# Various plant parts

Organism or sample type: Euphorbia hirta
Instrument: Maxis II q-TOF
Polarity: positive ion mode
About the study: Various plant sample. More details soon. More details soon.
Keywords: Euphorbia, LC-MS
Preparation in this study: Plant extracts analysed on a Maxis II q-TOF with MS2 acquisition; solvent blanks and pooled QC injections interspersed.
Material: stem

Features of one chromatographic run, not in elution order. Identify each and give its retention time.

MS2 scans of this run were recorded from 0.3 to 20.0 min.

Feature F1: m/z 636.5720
81.071 = 40 <C6H9+>
95.085 = 129 <C7H11+>
107.084 = 49 <C8H11+>
109.101 = 144 <C8H13+>
121.100 = 79
123.118 = 109
135.116 = 93
137.131 = 53 <C10H17+>
147.117 = 60 <C11H15+>
149.131 = 219
151.148 = 35
161.132 = 111 <C12H17+>
163.148 = 136 <C12H19+>
175.148 = 46 <C13H19+>
177.165 = 59
179.140 = 114
189.163 = 54 <C14H21+>
191.179 = 211 <C14H23+>
197.152 = 42 <C12H21O2+>
203.179 = 177 <C15H23+>
204.184 = 37
205.194 = 343 <C15H25+>
217.195 = 224 <C16H25+>
219.209 = 131 <C16H27+>
220.214 = 37
231.211 = 83
233.224 = 33
299.272 = 104 <C22H35+>
337.275 = 66
339.303 = 135 <C25H39+>
409.380 = 41 <C30H49+>
423.398 = 1000 <C31H51+>
424.402 = 328
425.402 = 41
601.486 = 81
602.491 = 51
What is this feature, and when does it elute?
Likely formula C43H70O2 ([M+NH4]+, ion C43H74NO2+). Elutes at 18.85 min.

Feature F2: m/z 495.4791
81.070 = 48 <C6H9+>
83.085 = 52 <C6H11+>
85.104 = 48
95.085 = 60 <C7H11+>
97.102 = 177 <C7H13+>
98.106 = 50
99.117 = 52 <C7H15+>
109.103 = 48
111.116 = 244 <C8H15+>
125.129 = 124
139.144 = 81
151.145 = 53
153.165 = 82
163.150 = 60
167.177 = 47
169.158 = 63 <C11H21O+>
179.178 = 58 <C13H23+>
181.193 = 109
185.156 = 49
195.209 = 50 <C14H27+>
199.170 = 51
203.181 = 42
269.250 = 42
339.328 = 57
349.348 = 59
351.369 = 50
377.378 = 40 <C26H49O+ loss of C6H14O2>
441.446 = 48 <C32H57+ loss of 3 H2O>
459.456 = 349 <C32H59O+ loss of 2 H2O>
460.464 = 145
476.407 = 190
477.401 = 100
477.467 = 563 <C32H61O2+ loss of H2O>
478.471 = 196
479.465 = 69
495.478 = 1000 <precursor>
Identity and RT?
The ion is C32H63O3+. Elutes at 18.22 min.

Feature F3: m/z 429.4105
81.070 = 27 <C6H9+>
95.086 = 192 <C7H11+>
97.101 = 69 <C7H13+>
109.101 = 211 <C8H13+>
111.116 = 55 <C8H15+>
119.084 = 62 <C9H11+>
121.102 = 46
123.116 = 104
125.135 = 49
133.100 = 32
135.118 = 53
137.132 = 65 <C10H17+>
149.133 = 34
151.149 = 54 <C11H19+>
163.146 = 66
165.163 = 59 <C12H21+>
175.150 = 51
177.160 = 23
179.177 = 22
189.166 = 84
191.178 = 433 <C14H23+>
192.182 = 81
203.178 = 126 <C15H23+>
205.194 = 22 <C15H25+>
207.176 = 57
207.208 = 153
208.211 = 26
217.195 = 47 <C16H25+>
219.208 = 45
221.227 = 55 <C16H29+>
231.209 = 21 <C17H27+ loss of C13H26O>
235.208 = 23
411.395 = 236 <C30H51+ loss of H2O>
412.402 = 72
415.214 = 38
429.408 = 1000 <precursor>
Identity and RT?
Likely formula C30H52O ([M+H]+, ion C30H53O+). Elutes at 18.75 min.

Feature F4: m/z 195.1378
79.055 = 313 <C6H7+ loss of C6H12O2>
81.071 = 192
83.048 = 129
91.056 = 59
93.070 = 555 <C7H9+ loss of C5H10O2>
95.048 = 80 <C6H7O+ loss of C6H12O>
95.085 = 289 <C7H11+ loss of C5H8O2>
97.065 = 77 <C6H9O+ loss of C6H10O>
97.101 = 59 <C7H13+ loss of C5H6O2>
99.045 = 51
105.068 = 45
107.048 = 433 <C7H7O+ loss of C5H12O>
107.085 = 228 <C8H11+ loss of C4H8O2>
108.052 = 58
108.090 = 38
109.067 = 83
109.101 = 304 <C8H13+ loss of C4H6O2>
111.045 = 246 <C6H7O2+ loss of C6H12>
111.082 = 75
117.068 = 78
121.063 = 167
121.101 = 78
122.070 = 50
125.062 = 54
131.088 = 101
133.100 = 86 <C10H13+ loss of C2H6O2>
135.079 = 118 <C9H11O+ loss of C3H8O>
135.113 = 100
139.075 = 61 <C8H11O2+ loss of C4H8>
149.133 = 1000
150.135 = 97
153.090 = 44 <C9H13O2+ loss of C3H6>
159.115 = 128
177.128 = 401
178.128 = 42
195.139 = 265 <precursor>
What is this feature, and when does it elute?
The ion is C12H19O2+. Elutes at 18.07 min.

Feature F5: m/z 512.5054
83.085 = 53 <C6H11+>
85.100 = 24
95.084 = 24
97.101 = 99 <C7H13+>
111.117 = 96 <C8H15+>
125.132 = 80 <C9H17+>
139.149 = 55
153.165 = 45
167.178 = 23
169.157 = 21
195.211 = 28
227.204 = 27
459.456 = 176 <C32H59O+ loss of 2 H2O + NH3>
460.457 = 72
477.467 = 340 <C32H61O2+ loss of H2O + NH3>
478.471 = 130
495.477 = 1000 <C32H63O3+ loss of NH3>
496.479 = 330
497.481 = 60
Which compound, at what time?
Likely formula C32H62O3 ([M+NH4]+, ion C32H66NO3+). Elutes at 18.22 min.

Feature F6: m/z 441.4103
81.070 = 50 <C6H9+>
95.085 = 114 <C7H11+>
97.101 = 52 <C7H13+>
107.084 = 58
109.101 = 210 <C8H13+>
121.101 = 68
123.117 = 183
135.115 = 95
137.134 = 80
149.131 = 198
150.137 = 43
151.148 = 36 <C11H19+>
163.147 = 188 <C12H19+>
164.152 = 51
175.148 = 43 <C13H19+>
177.163 = 147 <C13H21+>
179.143 = 39 <C12H19O+>
189.162 = 89 <C14H21+>
191.179 = 595 <C14H23+>
192.182 = 73
203.181 = 131
205.192 = 104
217.194 = 108 <C16H25+>
219.210 = 333 <C16H27+>
220.216 = 43
231.210 = 120 <C17H27+>
233.225 = 157 <C17H29+>
245.223 = 35
259.242 = 35 <C19H31+ loss of C12H22O>
299.271 = 98 <C22H35+ loss of C9H18O>
300.274 = 38
357.312 = 53 <C25H41O+ loss of C6H12>
423.398 = 471 <C31H51+ loss of H2O>
424.400 = 120
439.429 = 36
441.408 = 1000 <precursor>
What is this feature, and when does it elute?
Likely formula C31H52O ([M+H]+, ion C31H53O+). Class: Prenol lipids. Elutes at 17.98 min.

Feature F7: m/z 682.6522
95.086 = 107 <C7H11+>
107.087 = 34
109.101 = 243 <C8H13+>
121.100 = 39
123.117 = 94
133.102 = 31
135.117 = 105
137.132 = 101 <C10H17+>
147.117 = 34
149.133 = 143
151.148 = 66 <C11H19+>
161.132 = 54 <C12H17+>
163.148 = 92 <C12H19+>
175.148 = 36
177.165 = 60
189.165 = 74
191.180 = 443 <C14H23+>
192.183 = 68
203.180 = 142 <C15H23+>
205.195 = 109 <C15H25+>
217.195 = 123 <C16H25+>
219.210 = 101 <C16H27+>
231.209 = 51 <C17H27+>
245.227 = 44
257.227 = 112
258.230 = 30
259.241 = 58 <C19H31+>
271.242 = 123 <C20H31+>
273.258 = 65 <C20H33+>
285.259 = 48
299.271 = 34
353.320 = 59 <C26H41+>
409.384 = 1000 <C30H49+>
410.386 = 314
411.391 = 42
665.623 = 61 <C46H81O2+ loss of NH3>
Identity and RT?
Likely formula C46H80O2 ([M+NH4]+, ion C46H84NO2+). Elutes at 18.24 min.

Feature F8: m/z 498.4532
81.069 = 28
83.086 = 61
95.084 = 60 <C7H11+>
97.101 = 305 <C7H13+>
109.099 = 43
111.116 = 217 <C8H15+>
123.115 = 80
125.132 = 153 <C9H17+>
137.133 = 100 <C10H17+>
139.148 = 127 <C10H19+>
151.146 = 72
153.164 = 110 <C11H21+>
165.162 = 59 <C12H21+>
167.181 = 46
179.178 = 56 <C13H23+>
181.194 = 49 <C13H25+>
195.212 = 30
203.176 = 20
209.224 = 34
237.149 = 33
237.254 = 22
249.254 = 22
265.288 = 33
361.380 = 87 <C26H49+ loss of C4H11NO4>
421.402 = 54 <C28H53O2+ loss of C2H7NO2>
422.398 = 24
423.401 = 31
439.415 = 43 <C28H55O3+ loss of C2H5NO>
440.411 = 25
479.479 = 26
481.424 = 1000 <C30H57O4+ loss of NH3>
482.427 = 335
483.424 = 79
Which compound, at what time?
The ion is C30H60NO4+. Class: Fatty Acyls. Elutes at 17.99 min.

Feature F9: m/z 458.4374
81.070 = 348 <C6H9+>
95.085 = 689 <C7H11+>
107.087 = 182
109.101 = 531 <C8H13+>
111.118 = 120
121.101 = 311
123.116 = 548
133.104 = 172
135.117 = 619
137.132 = 485 <C10H17+>
149.132 = 824
151.147 = 344
161.131 = 163 <C12H17+>
163.146 = 484
164.152 = 144
175.148 = 176 <C13H19+>
177.163 = 284 <C13H21+>
179.138 = 104
187.145 = 118
189.162 = 292 <C14H21+>
191.178 = 1000 <C14H23+>
203.180 = 273
205.194 = 429 <C15H25+>
207.176 = 116
217.195 = 282 <C16H25+>
219.207 = 175
231.209 = 177 <C17H27+>
233.224 = 125 <C17H29+>
259.241 = 115 <C19H31+ loss of C12H25NO>
273.261 = 102
327.304 = 102 <C24H39+ loss of C7H17NO>
421.439 = 165
423.395 = 628 <C31H51+ loss of H2O + NH3>
424.396 = 214
441.408 = 231 <C31H53O+ loss of NH3>
458.438 = 169 <precursor>
Annotation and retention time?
The ion is C31H56NO+. Elutes at 18.04 min.

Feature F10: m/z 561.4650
81.071 = 51
88.075 = 109 <C4H10NO+>
99.121 = 55
121.100 = 94
127.112 = 56 <C8H15O+>
133.087 = 51
133.091 = 93
133.100 = 65 <C10H13+>
135.116 = 131
147.114 = 80
149.131 = 223
159.118 = 58
161.096 = 120 <C11H13O+>
161.128 = 87 <C7H17N2O2+>
163.148 = 83 <C12H19+>
177.053 = 709 <C10H9O3+>
177.126 = 417 <C12H17O+>
187.144 = 57 <C9H19N2O2+>
195.065 = 1000 <C10H11O4+>
195.142 = 104
203.178 = 163 <C15H23+>
221.118 = 212 <C16H15N+•>
271.241 = 297 <C20H31+>
289.249 = 126 <C15H33N2O3+>
290.259 = 55
347.332 = 522
348.337 = 131
349.344 = 86 <C24H45O+>
375.361 = 51 <C26H47O+ loss of C8H14N2O3>
473.400 = 64
503.410 = 225 <C32H55O4+ loss of C2H6N2>
504.410 = 62
529.433 = 67 <C33H57N2O3+ loss of CH4O>
529.452 = 65
543.491 = 58
547.447 = 193 <C33H59N2O4+ loss of CH2>
Which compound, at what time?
The ion is C34H61N2O4+. This ion alone may not settle the call. Elutes at 18.78 min.

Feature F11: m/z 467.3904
81.070 = 109 <C6H9+>
83.087 = 127
95.086 = 305
97.101 = 416 <C7H13+>
109.100 = 267 <C8H13+>
111.116 = 320 <C8H15+>
119.085 = 139 <C9H11+>
121.101 = 173
123.080 = 486 <C8H11O+>
123.117 = 266
125.133 = 198 <C9H17+>
133.101 = 200 <C10H13+>
135.117 = 178
139.147 = 138 <C10H19+>
141.091 = 640 <C8H13O2+>
142.093 = 96
149.133 = 434
153.162 = 89 <C11H21+>
161.132 = 102 <C12H17+>
163.147 = 264 <C12H19+>
175.148 = 85 <C13H19+>
177.129 = 132
177.164 = 240
189.163 = 138 <C14H21+>
191.179 = 271 <C14H23+>
195.139 = 205
203.180 = 220
217.195 = 195 <C16H25+>
273.258 = 1000 <C20H33+ loss of C12H18O2>
274.260 = 220
325.347 = 304 <C22H45O+ loss of C10H6O>
326.348 = 171
351.365 = 130
435.457 = 159
453.467 = 246
467.389 = 972 <precursor>
Which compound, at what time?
The ion is C32H51O2+. Class: Prenol lipids. Elutes at 18.16 min.
